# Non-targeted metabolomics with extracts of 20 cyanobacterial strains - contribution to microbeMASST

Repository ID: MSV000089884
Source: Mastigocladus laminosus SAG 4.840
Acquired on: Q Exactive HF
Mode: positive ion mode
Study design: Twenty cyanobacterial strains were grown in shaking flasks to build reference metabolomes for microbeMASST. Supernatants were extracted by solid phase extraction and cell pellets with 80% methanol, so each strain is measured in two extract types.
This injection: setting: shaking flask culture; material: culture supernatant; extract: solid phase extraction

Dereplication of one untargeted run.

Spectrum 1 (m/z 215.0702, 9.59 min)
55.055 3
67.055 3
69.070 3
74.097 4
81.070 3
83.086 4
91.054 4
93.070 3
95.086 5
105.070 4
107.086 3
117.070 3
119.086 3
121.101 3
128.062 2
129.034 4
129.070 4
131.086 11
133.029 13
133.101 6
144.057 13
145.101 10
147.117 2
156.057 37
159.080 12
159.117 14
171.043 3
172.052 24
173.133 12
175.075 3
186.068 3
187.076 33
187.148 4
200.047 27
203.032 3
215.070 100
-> Composition C13H11O3+; not identified further.

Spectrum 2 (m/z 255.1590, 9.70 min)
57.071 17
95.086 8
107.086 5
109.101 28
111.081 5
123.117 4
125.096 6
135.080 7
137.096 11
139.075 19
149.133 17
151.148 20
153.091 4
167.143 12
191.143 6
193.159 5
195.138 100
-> Assigned ions: 195.138 C12H19O2+, 109.101 C8H13+. C14H23O4+; most likely C14H22O4 as [M+H]+. No structure assigned.

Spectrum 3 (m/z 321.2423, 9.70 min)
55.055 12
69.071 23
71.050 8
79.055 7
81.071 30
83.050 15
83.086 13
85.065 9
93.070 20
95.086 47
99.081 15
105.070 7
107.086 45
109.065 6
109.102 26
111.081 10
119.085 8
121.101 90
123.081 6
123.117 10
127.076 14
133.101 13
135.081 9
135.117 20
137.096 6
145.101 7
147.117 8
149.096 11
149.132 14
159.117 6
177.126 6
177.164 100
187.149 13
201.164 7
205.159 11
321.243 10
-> Assigned ions: 177.164 C13H21+, 121.101 C9H13+, 107.086 C8H11+, 95.086 C7H11+. Composition C20H33O3+; not identified further.

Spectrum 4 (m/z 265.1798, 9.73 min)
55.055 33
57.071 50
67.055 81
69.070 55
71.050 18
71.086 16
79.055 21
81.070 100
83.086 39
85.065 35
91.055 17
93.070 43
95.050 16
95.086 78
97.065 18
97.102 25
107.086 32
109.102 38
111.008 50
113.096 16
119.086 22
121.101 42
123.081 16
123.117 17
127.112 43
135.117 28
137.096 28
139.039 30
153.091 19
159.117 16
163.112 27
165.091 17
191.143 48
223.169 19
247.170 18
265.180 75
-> Assigned ions: 111.008 C5H3O3+, 95.086 C7H11+, 81.070 C6H9+, 69.070 C5H9+, 67.055 C5H7+, 57.071 C4H9+. Composition C16H25O3+; not identified further.
Structure candidates for C16H24O3 [M+H]+, most likely first: 4-hydroxy-6-undec-10-enylpyran-2-one, C=CCCCCCCCCCc1cc(O)cc(=O)o1 0.07 | something else 0.93

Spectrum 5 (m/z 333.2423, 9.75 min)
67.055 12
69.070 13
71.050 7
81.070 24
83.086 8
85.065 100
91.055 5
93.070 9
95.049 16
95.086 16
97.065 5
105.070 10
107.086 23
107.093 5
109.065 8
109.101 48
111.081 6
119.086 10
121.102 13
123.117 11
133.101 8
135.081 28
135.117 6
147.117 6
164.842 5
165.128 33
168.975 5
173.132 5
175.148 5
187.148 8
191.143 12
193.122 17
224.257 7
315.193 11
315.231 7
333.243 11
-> Fragments: 165.128 C11H17O+, 135.081 C9H11O+, 109.101 C8H13+, 107.086 C8H11+, 85.065 C5H9O+, 81.070 C6H9+. Composition C21H33O3+; not identified further.
Structure candidates, most likely first: Alfaxalone, CC(=O)C1CCC2C3CCC4CC(O)CCC4(C)C3C(=O)CC12C as [M+H]+ 0.48 | 14-(furan-3-yl)-3,7,11-trimethyltetradeca-6,10-dienoic acid, CC(=CCCC(C)CC(=O)O)CCC=C(C)CCCc1ccoc1 as [M+H]+ 0.08 | CCC1OC(=O)C(C)=CC(C)C(O)C(C)CC(C)C(=O)C(C)=CC1C as [M+H-H2O]+ 0.04 | something else 0.40

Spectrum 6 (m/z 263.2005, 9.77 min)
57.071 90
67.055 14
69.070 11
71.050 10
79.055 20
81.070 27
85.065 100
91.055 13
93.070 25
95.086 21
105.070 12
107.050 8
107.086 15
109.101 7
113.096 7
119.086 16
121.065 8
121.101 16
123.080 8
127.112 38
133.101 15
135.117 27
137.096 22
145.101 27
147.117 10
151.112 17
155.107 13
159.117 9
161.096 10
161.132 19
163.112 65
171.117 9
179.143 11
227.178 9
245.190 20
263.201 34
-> Composition C17H27O2+; not identified further.

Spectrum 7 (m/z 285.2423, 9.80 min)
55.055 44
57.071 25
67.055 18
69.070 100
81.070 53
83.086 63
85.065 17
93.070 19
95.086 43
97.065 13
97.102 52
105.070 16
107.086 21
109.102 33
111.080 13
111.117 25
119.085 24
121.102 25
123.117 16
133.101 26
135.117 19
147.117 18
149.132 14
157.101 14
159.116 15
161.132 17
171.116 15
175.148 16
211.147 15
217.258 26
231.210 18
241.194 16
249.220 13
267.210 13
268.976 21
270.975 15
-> Peaks explained: 97.102 C7H13+, 83.086 C6H11+, 81.070 C6H9+, 69.070 C5H9+. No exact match. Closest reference: FA 14:1 ([M+H]+ 227.2006), shifted by +58.0419 (+C3H6O). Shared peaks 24, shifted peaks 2. Ion C17H33O3+, neutral C17H32O3. The scaffold is a hypothesis.

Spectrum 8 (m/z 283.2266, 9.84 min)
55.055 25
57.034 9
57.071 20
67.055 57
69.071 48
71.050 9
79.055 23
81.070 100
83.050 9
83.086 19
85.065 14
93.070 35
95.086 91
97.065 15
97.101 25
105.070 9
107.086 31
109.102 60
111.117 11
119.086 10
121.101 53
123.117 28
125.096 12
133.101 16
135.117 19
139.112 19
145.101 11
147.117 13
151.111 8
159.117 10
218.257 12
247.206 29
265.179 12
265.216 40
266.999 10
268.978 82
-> Assigned ions: 121.101 C9H13+, 109.102 C8H13+, 95.086 C7H11+, 81.070 C6H9+, 69.071 C5H9+, 67.055 C5H7+. Composition C17H31O3+; not identified further.

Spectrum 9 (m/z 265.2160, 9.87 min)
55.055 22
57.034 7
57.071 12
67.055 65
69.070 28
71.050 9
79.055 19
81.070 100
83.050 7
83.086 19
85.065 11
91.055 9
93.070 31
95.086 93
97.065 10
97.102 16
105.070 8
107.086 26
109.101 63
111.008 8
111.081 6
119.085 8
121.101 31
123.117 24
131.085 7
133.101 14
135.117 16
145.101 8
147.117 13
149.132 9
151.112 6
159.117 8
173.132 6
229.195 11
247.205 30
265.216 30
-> Main product ions: 109.101 C8H13+, 95.086 C7H11+, 81.070 C6H9+, 67.055 C5H7+. Composition C17H29O2+; not identified further. Class: Fatty Acyls. Possibly an in-source product of 8.

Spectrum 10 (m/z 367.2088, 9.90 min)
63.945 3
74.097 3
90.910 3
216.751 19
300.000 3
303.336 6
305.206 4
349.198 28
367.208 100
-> Unknown.

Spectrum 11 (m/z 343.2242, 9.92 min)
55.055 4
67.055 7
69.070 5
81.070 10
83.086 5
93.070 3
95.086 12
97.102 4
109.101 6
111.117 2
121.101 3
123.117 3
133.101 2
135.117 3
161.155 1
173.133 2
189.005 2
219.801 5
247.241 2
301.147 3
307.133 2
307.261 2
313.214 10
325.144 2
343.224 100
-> Composition C20H32NaO3+; not identified further. Another ion of the same compound would help confirm this.

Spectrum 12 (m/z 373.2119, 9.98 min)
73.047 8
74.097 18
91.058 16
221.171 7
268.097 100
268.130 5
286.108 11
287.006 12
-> Not annotated.

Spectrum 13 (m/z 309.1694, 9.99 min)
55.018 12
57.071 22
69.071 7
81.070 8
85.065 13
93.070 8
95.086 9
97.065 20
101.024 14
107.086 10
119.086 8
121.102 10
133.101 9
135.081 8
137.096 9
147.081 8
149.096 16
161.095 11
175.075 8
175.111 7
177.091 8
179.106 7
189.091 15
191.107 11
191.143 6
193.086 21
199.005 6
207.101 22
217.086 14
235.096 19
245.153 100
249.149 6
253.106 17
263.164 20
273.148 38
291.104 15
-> Fragments: 273.148 C17H21O3+, 245.153 C16H21O2+. Composition C17H25O5+; not identified further.

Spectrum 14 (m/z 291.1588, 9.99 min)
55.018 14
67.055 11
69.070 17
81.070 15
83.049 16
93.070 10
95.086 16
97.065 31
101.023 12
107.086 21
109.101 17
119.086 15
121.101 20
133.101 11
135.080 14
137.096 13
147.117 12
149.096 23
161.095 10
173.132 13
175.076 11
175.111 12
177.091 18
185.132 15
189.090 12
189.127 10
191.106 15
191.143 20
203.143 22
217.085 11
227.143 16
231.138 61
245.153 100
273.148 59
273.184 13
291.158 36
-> Composition C17H23O4+; not identified further.

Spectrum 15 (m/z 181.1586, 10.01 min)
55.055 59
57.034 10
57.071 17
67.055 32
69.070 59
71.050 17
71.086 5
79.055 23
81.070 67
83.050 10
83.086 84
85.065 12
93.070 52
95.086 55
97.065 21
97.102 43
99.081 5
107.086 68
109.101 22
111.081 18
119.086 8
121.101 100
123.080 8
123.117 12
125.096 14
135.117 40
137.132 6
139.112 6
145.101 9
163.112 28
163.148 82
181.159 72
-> Fragments: 163.148 C12H19+, 121.101 C9H13+, 83.086 C6H11+. Composition C12H21O+; not identified further.

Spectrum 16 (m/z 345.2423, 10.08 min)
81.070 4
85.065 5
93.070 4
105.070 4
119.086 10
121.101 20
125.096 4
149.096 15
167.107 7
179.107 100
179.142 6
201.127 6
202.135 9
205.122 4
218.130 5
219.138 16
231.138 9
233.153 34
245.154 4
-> Composition C22H33O3+; not identified further.

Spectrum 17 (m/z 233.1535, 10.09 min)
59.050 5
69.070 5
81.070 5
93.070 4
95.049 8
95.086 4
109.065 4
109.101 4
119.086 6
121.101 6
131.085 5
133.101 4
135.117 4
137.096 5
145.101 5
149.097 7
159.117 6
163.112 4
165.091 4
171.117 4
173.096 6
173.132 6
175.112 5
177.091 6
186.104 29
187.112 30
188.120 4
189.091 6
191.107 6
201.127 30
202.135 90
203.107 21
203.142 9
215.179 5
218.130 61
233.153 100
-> Peaks explained: 203.107 C13H15O2+, 201.127 C14H17O+, 187.112 C13H15O+, 95.049 C6H7O+. Composition C15H21O2+; not identified further. Possibly an in-source product of 16.

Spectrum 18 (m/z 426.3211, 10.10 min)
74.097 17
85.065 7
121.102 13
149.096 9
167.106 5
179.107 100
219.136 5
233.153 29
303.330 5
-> Best ion formula, uncertain: C24H44NO5+.
